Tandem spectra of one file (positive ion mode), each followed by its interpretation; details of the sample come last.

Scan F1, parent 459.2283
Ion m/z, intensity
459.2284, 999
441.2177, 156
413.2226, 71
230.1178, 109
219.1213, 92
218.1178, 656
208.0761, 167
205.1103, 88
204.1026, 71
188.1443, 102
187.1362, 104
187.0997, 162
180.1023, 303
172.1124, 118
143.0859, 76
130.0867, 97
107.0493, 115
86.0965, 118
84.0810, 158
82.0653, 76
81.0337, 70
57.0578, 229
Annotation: Best ion formula, uncertain: C28H31N2O4+. Observed at 3.1 min.
Peak formulas, by exact mass: 81.0337: C5H5O+; 82.0653: C5H8N+; 84.0810: C5H10N+; 86.0965: C5H12N+; 107.0493: C7H7O+; 130.0867: C6H12NO2+; 143.0859: C11H11+; 172.1124: C12H14N+; 180.1023: C10H14NO2+; 187.0997: C12H13NO+•; 187.1362: C13H17N+•; 188.1443: C13H18N+; 204.1026: C12H14NO2+; 205.1103: C12H15NO2+•; 208.0761: C14H10NO+; 218.1178: C13H16NO2+; 230.1178: C14H16NO2+; 413.2226: C27H29N2O2+ (loss of CH2O2); 441.2177: C28H29N2O3+ (loss of H2O); 459.2284: precursor
Structure candidates for C28H30N2O4 [M+H]+, most likely first: COC(=O)c1ccc2cccc(C3(NC(=O)c4cc(OCC5CCN5C)ccc4C)CC3)c2c1: 0.22; none of these: 0.78

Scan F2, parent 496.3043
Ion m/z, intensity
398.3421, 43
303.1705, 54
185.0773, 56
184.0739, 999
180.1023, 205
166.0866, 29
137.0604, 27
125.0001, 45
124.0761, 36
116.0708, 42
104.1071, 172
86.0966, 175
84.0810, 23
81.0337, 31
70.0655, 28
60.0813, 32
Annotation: Likely formula C23H46NO8P ([M+H]+, ion C23H47NO8P+). Class: Glycerophospholipids. Observed at 3.3 min.
Peak formulas, by exact mass: 86.0966: C5H12N+; 104.1071: C5H14NO+; 116.0708: C5H10NO2+; 125.0001: C2H6O4P+; 180.1023: C10H14NO2+; 184.0739: C5H15NO4P+

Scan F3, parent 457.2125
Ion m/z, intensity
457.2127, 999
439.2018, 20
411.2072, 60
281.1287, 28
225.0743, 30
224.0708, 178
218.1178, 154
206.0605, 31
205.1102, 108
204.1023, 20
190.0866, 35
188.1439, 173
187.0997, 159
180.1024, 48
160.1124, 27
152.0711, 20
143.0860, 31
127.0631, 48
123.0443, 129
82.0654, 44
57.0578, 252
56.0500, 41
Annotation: Best ion formula, uncertain: C28H29N2O4+. Observed at 3.4 min.
Peak formulas, by exact mass: 56.0500: C3H6N+; 82.0654: C5H8N+; 123.0443: C7H7O2+; 143.0860: C11H11+; 152.0711: C8H10NO2+; 160.1124: C11H14N+; 180.1024: C10H14NO2+; 187.0997: C12H13NO+•; 188.1439: C13H18N+; 190.0866: C11H12NO2+; 204.1023: C12H14NO2+; 205.1102: C12H15NO2+•; 206.0605: C14H8NO+; 218.1178: C13H16NO2+; 224.0708: C14H10NO2+; 281.1287: C17H17N2O2+; 411.2072: C27H27N2O2+ (loss of CH2O2); 439.2018: C28H27N2O3+ (loss of H2O); 457.2127: precursor

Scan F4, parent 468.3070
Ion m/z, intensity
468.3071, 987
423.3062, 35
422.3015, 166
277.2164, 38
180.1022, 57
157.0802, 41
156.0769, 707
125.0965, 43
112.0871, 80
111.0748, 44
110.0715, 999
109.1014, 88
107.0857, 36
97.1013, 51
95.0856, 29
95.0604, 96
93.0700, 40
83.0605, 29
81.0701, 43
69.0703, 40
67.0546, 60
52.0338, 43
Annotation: Likely formula C24H41N3O6 ([M+H]+, ion C24H42N3O6+). Observed at 3.3 min.
Peak formulas, by exact mass: 67.0546: C5H7+; 81.0701: C6H9+; 95.0604: C5H7N2+; 97.1013: C7H13+; 109.1014: C8H13+; 110.0715: C5H8N3+; 112.0871: C5H10N3+; 125.0965: C8H13O+; 156.0769: C6H10N3O2+; 180.1022: C10H14NO2+; 422.3015: C23H40N3O4+ (loss of CH2O2); 468.3071: precursor

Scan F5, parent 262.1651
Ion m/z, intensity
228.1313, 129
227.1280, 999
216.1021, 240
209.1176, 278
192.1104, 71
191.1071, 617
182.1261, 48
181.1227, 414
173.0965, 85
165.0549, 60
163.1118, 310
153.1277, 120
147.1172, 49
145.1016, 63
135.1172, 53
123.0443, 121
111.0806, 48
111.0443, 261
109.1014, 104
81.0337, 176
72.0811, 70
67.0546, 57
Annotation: The ion is C12H24NO5+. Observed at 3.2 min.
Peak formulas, by exact mass: 67.0546: C5H7+; 81.0337: C5H5O+; 109.1014: C8H13+; 111.0443: C6H7O2+; 111.0806: C7H11O+; 123.0443: C7H7O2+; 135.1172: C10H15+; 145.1016: C11H13+; 147.1172: C11H15+; 153.1277: C10H17O+; 163.1118: C11H15O+ (loss of CH9NO4); 173.0965: C12H13O+ (loss of H11NO4); 181.1227: C11H17O2+ (loss of CH7NO3); 191.1071: C12H15O2+ (loss of H9NO3); 209.1176: C12H17O3+ (loss of 2 H2O + NH3); 227.1280: C12H19O4+ (loss of H2O + NH3)

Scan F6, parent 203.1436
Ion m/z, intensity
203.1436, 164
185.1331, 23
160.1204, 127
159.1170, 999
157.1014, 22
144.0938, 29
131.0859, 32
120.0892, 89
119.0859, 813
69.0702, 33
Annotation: The ion is C14H19O+. Observed at 2.8 min.
Peak formulas, by exact mass: 119.0859: C9H11+ (loss of C5H8O); 159.1170: C12H15+ (loss of C2H4O); 203.1436: precursor

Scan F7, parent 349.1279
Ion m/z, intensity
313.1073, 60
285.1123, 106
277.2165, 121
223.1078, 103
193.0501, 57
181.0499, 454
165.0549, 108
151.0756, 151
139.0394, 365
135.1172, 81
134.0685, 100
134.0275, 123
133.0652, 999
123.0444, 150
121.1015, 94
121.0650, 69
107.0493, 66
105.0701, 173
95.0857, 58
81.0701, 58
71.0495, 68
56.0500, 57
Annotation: Likely formula C18H20O7 ([M+H]+, ion C18H21O7+). Observed at 3.1 min.
Peak formulas, by exact mass: 71.0495: C4H7O+; 81.0701: C6H9+; 95.0857: C7H11+; 105.0701: C8H9+; 107.0493: C7H7O+; 121.0650: C8H9O+; 121.1015: C9H13+; 123.0444: C7H7O2+; 133.0652: C9H9O+; 135.1172: C10H15+; 139.0394: C7H7O3+; 151.0756: C9H11O2+; 165.0549: C9H9O3+; 181.0499: C9H9O4+; 193.0501: C10H9O4+; 285.1123: C17H17O4+ (loss of CH2O2 + H2O); 313.1073: C18H17O5+ (loss of 2 H2O)

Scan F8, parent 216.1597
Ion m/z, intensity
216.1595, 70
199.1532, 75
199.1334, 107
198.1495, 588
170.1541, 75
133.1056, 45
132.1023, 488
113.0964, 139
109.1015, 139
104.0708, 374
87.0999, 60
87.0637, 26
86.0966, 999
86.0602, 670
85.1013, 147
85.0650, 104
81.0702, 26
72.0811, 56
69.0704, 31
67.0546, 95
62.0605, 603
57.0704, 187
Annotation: Likely formula C11H21NO3 ([M+H]+, ion C11H22NO3+). Observed at 3.5 min.
Peak formulas, by exact mass: 57.0704: C4H9+; 62.0605: C2H8NO+; 67.0546: C5H7+; 72.0811: C4H10N+; 85.0650: C5H9O+; 85.1013: C6H13+; 86.0602: C4H8NO+; 86.0966: C5H12N+; 104.0708: C4H10NO2+; 109.1015: C8H13+; 113.0964: C7H13O+; 132.1023: C6H14NO2+ (loss of C5H8O); 170.1541: C10H20NO+ (loss of CH2O2); 198.1495: C11H20NO2+ (loss of H2O); 199.1334: C11H19O3+ (loss of NH3); 216.1595: precursor

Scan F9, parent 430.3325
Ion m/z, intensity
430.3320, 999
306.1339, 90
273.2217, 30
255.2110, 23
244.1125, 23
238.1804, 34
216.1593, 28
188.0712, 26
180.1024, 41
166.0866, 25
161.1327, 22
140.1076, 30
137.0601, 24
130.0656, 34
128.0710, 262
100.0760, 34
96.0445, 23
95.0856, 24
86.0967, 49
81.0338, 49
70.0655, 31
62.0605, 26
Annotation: The ion is C27H44NO3+. Observed at 3.4 min.
Peak formulas, by exact mass: 62.0605: C2H8NO+; 70.0655: C4H8N+; 81.0338: C5H5O+; 86.0967: C5H12N+; 95.0856: C7H11+; 96.0445: C5H6NO+; 100.0760: C5H10NO+; 128.0710: C6H10NO2+; 130.0656: C9H8N+; 137.0601: C8H9O2+; 140.1076: C8H14NO+; 161.1327: C12H17+; 166.0866: C9H12NO2+; 180.1024: C10H14NO2+; 188.0712: C11H10NO2+; 216.1593: C11H22NO3+; 238.1804: C14H24NO2+; 255.2110: C19H27+; 273.2217: C19H29O+; 430.3320: precursor

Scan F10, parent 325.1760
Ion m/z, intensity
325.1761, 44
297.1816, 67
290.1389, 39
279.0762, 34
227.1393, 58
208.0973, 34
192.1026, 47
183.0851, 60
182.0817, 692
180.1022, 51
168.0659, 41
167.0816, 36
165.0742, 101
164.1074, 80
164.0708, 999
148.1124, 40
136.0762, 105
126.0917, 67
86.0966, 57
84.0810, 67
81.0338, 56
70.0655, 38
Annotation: Best ion formula, uncertain: C16H25N2O5+. This ion alone may not settle the call. Observed at 2.9 min.
Peak formulas, by exact mass: 81.0338: C5H5O+; 84.0810: C5H10N+; 86.0966: C5H12N+; 126.0917: C7H12NO+; 136.0762: C8H10NO+; 164.0708: C9H10NO2+; 164.1074: C10H14NO+; 168.0659: C8H10NO3+; 180.1022: C10H14NO2+; 182.0817: C9H12NO3+; 192.1026: C11H14NO2+; 227.1393: C11H19N2O3+ (loss of C5H6O2); 297.1816: C15H25N2O4+ (loss of CO); 325.1761: precursor

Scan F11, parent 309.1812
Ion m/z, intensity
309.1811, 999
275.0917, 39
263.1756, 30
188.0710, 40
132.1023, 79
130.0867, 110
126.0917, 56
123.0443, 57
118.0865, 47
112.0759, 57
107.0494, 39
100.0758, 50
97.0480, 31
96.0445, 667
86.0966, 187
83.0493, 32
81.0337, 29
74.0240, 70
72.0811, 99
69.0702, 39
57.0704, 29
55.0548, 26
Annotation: Best ion formula, uncertain: C16H25N2O4+. Class: Carboxylic acids and derivatives. Observed at 2.9 min.
Peak formulas, by exact mass: 57.0704: C4H9+; 69.0702: C5H9+; 72.0811: C4H10N+; 74.0240: C2H4NO2+; 81.0337: C5H5O+; 83.0493: C5H7O+; 86.0966: C5H12N+; 96.0445: C5H6NO+; 100.0758: C5H10NO+; 107.0494: C7H7O+; 112.0759: C6H10NO+; 118.0865: C5H12NO2+; 123.0443: C7H7O2+; 126.0917: C7H12NO+; 130.0867: C6H12NO2+; 132.1023: C6H14NO2+; 263.1756: C15H23N2O2+ (loss of CH2O2); 309.1811: precursor

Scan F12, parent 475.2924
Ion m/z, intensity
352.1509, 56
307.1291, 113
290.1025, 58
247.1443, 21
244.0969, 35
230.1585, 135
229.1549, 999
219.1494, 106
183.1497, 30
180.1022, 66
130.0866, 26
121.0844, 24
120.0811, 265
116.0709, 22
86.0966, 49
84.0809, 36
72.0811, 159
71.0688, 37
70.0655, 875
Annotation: Likely formula C25H38N4O5 ([M+H]+, ion C25H39N4O5+). Class: Polypeptides. Observed at 3.1 min.
Peak formulas, by exact mass: 70.0655: C4H8N+; 72.0811: C4H10N+; 86.0966: C5H12N+; 120.0811: C8H10N+; 180.1022: C10H14NO2+; 219.1494: C13H19N2O+; 229.1549: C11H21N2O3+; 290.1025: C15H16NO5+; 307.1291: C15H19N2O5+
Structure candidates for C25H38N4O5 [M+H]+, most likely first: CCC(C)C(NC(=O)C1CCCN1C(=O)C(Cc1ccccc1)NC(=O)C(N)C(C)C)C(=O)O (in silico): 0.08; CC(C)CC(NC(=O)C1CCCN1C(=O)C(Cc1ccccc1)NC(=O)C(N)C(C)C)C(=O)O (in silico): 0.07; none of these: 0.85

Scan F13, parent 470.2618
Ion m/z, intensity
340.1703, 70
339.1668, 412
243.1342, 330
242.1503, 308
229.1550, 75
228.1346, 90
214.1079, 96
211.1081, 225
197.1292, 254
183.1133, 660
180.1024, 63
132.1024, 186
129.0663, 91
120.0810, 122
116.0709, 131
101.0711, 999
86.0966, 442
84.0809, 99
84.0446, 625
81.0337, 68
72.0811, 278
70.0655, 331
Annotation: Likely formula C21H35N5O7 ([M+H]+, ion C21H36N5O7+). Class: Polypeptides. Observed at 2.8 min.
Peak formulas, by exact mass: 70.0655: C4H8N+; 72.0811: C4H10N+; 81.0337: C5H5O+; 84.0446: C4H6NO+; 84.0809: C5H10N+; 86.0966: C5H12N+; 101.0711: C4H9N2O+; 116.0709: C5H10NO2+; 120.0810: C8H10N+; 129.0663: C5H9N2O2+; 132.1024: C6H14NO2+; 180.1024: C10H14NO2+; 183.1133: C9H15N2O2+; 197.1292: C10H17N2O2+; 211.1081: C10H15N2O3+; 214.1079: C10H16NO4+; 228.1346: C10H18N3O3+; 229.1550: C11H21N2O3+; 242.1503: C11H20N3O3+; 243.1342: C11H19N2O4+; 339.1668: C15H23N4O5+

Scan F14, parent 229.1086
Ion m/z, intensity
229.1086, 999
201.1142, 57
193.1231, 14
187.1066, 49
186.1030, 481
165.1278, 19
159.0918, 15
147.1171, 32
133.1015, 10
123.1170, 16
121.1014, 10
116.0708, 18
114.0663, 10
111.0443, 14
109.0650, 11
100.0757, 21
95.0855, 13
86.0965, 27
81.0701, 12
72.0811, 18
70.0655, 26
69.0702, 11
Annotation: Best ion formula, uncertain: C12H13N4O+. Observed at 3.3 min.
Peak formulas, by exact mass: 70.0655: C4H8N+; 186.1030: C11H12N3+ (loss of HNCO); 201.1142: C11H13N4+ (loss of CO); 229.1086: precursor
Structure candidates for C12H12N4O [M+H]+, most likely first: CC1(C)CC2(C)OC(=N)C1(C#N)C2(C#N)C#N: 0.39; none of these: 0.61

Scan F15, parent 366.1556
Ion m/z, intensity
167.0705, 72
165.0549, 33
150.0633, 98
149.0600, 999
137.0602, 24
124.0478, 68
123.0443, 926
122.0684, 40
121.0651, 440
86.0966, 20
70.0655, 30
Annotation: Likely formula C18H20O7 ([M+NH4]+, ion C18H24NO7+). Observed at 3.0 min.
Peak formulas, by exact mass: 121.0651: C8H9O+; 123.0443: C7H7O2+; 149.0600: C9H9O2+; 167.0705: C9H11O3+

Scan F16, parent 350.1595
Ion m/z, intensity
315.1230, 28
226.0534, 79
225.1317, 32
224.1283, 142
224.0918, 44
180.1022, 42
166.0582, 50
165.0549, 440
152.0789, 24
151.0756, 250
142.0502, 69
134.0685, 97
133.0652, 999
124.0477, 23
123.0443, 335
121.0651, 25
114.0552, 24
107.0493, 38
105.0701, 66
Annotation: Likely formula C18H20O6 ([M+NH4]+, ion C18H24NO6+). Observed at 3.3 min.
Peak formulas, by exact mass: 105.0701: C8H9+; 123.0443: C7H7O2+; 133.0652: C9H9O+; 151.0756: C9H11O2+; 165.0549: C9H9O3+; 180.1022: C10H14NO2+; 224.0918: C11H14NO4+; 224.1283: C12H18NO3+

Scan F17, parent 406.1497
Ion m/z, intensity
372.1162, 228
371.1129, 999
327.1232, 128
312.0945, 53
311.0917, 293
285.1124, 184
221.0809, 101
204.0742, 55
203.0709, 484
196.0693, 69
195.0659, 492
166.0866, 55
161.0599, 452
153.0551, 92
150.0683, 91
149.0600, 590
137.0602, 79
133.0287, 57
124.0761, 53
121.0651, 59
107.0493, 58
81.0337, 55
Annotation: Likely formula C20H20O8 ([M+NH4]+, ion C20H24NO8+). Observed at 3.4 min.
Peak formulas, by exact mass: 81.0337: C5H5O+; 107.0493: C7H7O+; 121.0651: C8H9O+; 133.0287: C8H5O2+; 137.0602: C8H9O2+; 149.0600: C9H9O2+; 153.0551: C8H9O3+; 161.0599: C10H9O2+; 166.0866: C9H12NO2+; 195.0659: C10H11O4+; 203.0709: C12H11O3+; 221.0809: C12H13O4+; 285.1124: C17H17O4+; 311.0917: C18H15O5+ (loss of C2H9NO3); 327.1232: C19H19O5+ (loss of CH5NO3); 371.1129: C20H19O7+ (loss of H2O + NH3)

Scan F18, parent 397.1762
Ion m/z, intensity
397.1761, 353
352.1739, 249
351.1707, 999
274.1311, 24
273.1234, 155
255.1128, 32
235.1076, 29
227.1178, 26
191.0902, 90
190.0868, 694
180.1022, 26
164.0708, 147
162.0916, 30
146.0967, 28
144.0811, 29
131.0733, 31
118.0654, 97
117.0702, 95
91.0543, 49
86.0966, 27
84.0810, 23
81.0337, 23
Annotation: Formula C22H24N2O5, ion [M+H]+. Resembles Benazeprilat (O=C(O)CN1C(=O)C(NC(CCc2ccccc2)C(=O)O)CCc2ccccc21) but not peak for peak; possibly an isomer. (Organic acids and derivatives / Carboxylic acids and derivatives). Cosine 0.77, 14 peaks. Observed at 3.2 min.
Peak formulas, by exact mass: 91.0543: C7H7+; 117.0702: C9H9+; 118.0654: C8H8N+; 144.0811: C10H10N+; 146.0967: C10H12N+; 162.0916: C10H12NO+; 164.0708: C9H10NO2+; 190.0868: C11H12NO2+; 235.1076: C12H15N2O3+; 351.1707: C21H23N2O3+ (loss of CH2O2); 397.1761: precursor

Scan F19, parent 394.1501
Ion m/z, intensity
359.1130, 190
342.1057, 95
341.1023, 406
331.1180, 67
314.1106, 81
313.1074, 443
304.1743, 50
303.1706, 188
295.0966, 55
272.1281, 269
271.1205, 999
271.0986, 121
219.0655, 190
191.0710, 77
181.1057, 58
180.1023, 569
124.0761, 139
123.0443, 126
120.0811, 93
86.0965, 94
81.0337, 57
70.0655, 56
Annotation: The ion is C19H24NO8+. Observed at 3.0 min.
Peak formulas, by exact mass: 81.0337: C5H5O+; 123.0443: C7H7O2+; 180.1023: C10H14NO2+; 191.0710: C11H11O3+; 219.0655: C12H11O4+; 271.1205: C16H17NO3+•; 272.1281: C16H18NO3+; 295.0966: C18H15O4+ (loss of CH9NO4); 313.1074: C18H17O5+ (loss of CH7NO3); 331.1180: C18H19O6+ (loss of CH5NO2); 341.1023: C19H17O6+ (loss of 2 H2O + NH3); 359.1130: C19H19O7+ (loss of H2O + NH3)

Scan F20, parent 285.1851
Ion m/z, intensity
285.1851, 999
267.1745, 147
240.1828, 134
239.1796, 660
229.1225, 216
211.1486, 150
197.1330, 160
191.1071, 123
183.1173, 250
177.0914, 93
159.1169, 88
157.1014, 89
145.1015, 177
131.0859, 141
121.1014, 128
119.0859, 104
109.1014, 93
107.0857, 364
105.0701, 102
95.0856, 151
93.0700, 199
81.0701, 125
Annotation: The ion is C19H25O2+. Observed at 3.1 min.
Peak formulas, by exact mass: 81.0701: C6H9+; 93.0700: C7H9+; 95.0856: C7H11+; 105.0701: C8H9+; 107.0857: C8H11+; 109.1014: C8H13+; 119.0859: C9H11+; 121.1014: C9H13+; 131.0859: C10H11+; 145.1015: C11H13+; 157.1014: C12H13+; 159.1169: C12H15+; 177.0914: C11H13O2+; 183.1173: C14H15+; 191.1071: C12H15O2+ (loss of C7H10); 197.1330: C15H17+ (loss of C4H8O2); 211.1486: C16H19+ (loss of C3H6O2); 229.1225: C15H17O2+ (loss of C4H8); 239.1796: C18H23+ (loss of CH2O2); 267.1745: C19H23O+ (loss of H2O); 285.1851: precursor

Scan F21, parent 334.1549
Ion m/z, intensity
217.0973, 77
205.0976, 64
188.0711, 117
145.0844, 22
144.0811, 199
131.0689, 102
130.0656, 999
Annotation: C20H19N3O2, [M+H]+, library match (level 2). SMILES O=C(O)C(Cc1c[nH]c2ccccc12)NCc1c[nH]c2ccccc12. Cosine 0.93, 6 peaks. Observed at 3.2 min.
Peak formulas, by exact mass: 130.0656: C9H8N+ indolylmethyl (quinolinium); 144.0811: C10H10N+; 188.0711: C11H10NO2+ (*C(Cc1c[nH]c2ccccc12)C(=O)O); 205.0976: C11H13N2O2+; 217.0973: C12H13N2O2+

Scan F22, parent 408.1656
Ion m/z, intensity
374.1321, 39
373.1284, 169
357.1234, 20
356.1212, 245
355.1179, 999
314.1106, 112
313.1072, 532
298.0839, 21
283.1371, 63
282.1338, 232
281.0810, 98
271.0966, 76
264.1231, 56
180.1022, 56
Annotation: The ion is C20H26NO8+. Class: Phenylpropanoic acids. Observed at 3.3 min.
Peak formulas, by exact mass: 180.1022: C10H14NO2+; 264.1231: C14H18NO4+; 271.0966: C16H15O4+; 281.0810: C17H13O4+; 282.1338: C14H20NO5+; 313.1072: C18H17O5+ (loss of C2H9NO3); 355.1179: C20H19O6+ (loss of 2 H2O + NH3); 373.1284: C20H21O7+ (loss of H2O + NH3)

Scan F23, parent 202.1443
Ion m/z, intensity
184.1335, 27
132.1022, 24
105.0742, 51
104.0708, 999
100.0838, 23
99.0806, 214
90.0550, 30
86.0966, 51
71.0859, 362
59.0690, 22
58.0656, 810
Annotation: Likely formula C10H19NO3 ([M+H]+, ion C10H20NO3+). Class: Carboxylic acids and derivatives. Observed at 3.2 min.
Peak formulas, by exact mass: 58.0656: C3H8N+; 71.0859: C5H11+; 86.0966: C5H12N+; 99.0806: C6H11O+; 104.0708: C4H10NO2+ (loss of C6H10O)

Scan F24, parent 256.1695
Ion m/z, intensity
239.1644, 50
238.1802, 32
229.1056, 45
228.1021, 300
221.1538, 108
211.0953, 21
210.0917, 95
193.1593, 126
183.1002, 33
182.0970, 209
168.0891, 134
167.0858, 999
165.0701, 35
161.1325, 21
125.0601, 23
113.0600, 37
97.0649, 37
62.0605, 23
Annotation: The ion is C17H22NO+. Class: Benzene and substituted derivatives. Observed at 3.4 min.
Peak formulas, by exact mass: 167.0858: C13H11+ (loss of C4H11NO); 182.0970: C13H12N+ (loss of C4H10O)

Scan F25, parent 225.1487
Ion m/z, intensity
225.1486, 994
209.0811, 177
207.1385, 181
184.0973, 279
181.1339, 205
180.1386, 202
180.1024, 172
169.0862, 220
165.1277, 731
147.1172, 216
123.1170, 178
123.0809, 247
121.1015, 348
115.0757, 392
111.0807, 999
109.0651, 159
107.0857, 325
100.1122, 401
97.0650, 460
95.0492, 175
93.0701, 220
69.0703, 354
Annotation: Likely formula C13H20O3 ([M+H]+, ion C13H21O3+). Observed at 3.1 min.
Peak formulas, by exact mass: 69.0703: C5H9+; 93.0701: C7H9+; 95.0492: C6H7O+; 97.0650: C6H9O+; 107.0857: C8H11+; 109.0651: C7H9O+; 111.0807: C7H11O+; 115.0757: C6H11O2+; 121.1015: C9H13+; 123.0809: C8H11O+; 123.1170: C9H15+; 147.1172: C11H15+ (loss of C2H6O3); 165.1277: C11H17O+ (loss of C2H4O2); 169.0862: C9H13O3+ (loss of C4H8); 207.1385: C13H19O2+ (loss of H2O); 225.1486: precursor

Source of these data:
Source: Homo sapiens
Instrument: Q Exactive
Preparation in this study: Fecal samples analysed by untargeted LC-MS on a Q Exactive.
Clinical group: inflammatory bowel disease
Material: feces
Data set: IBD Stool Samples Metabolomics
Accession: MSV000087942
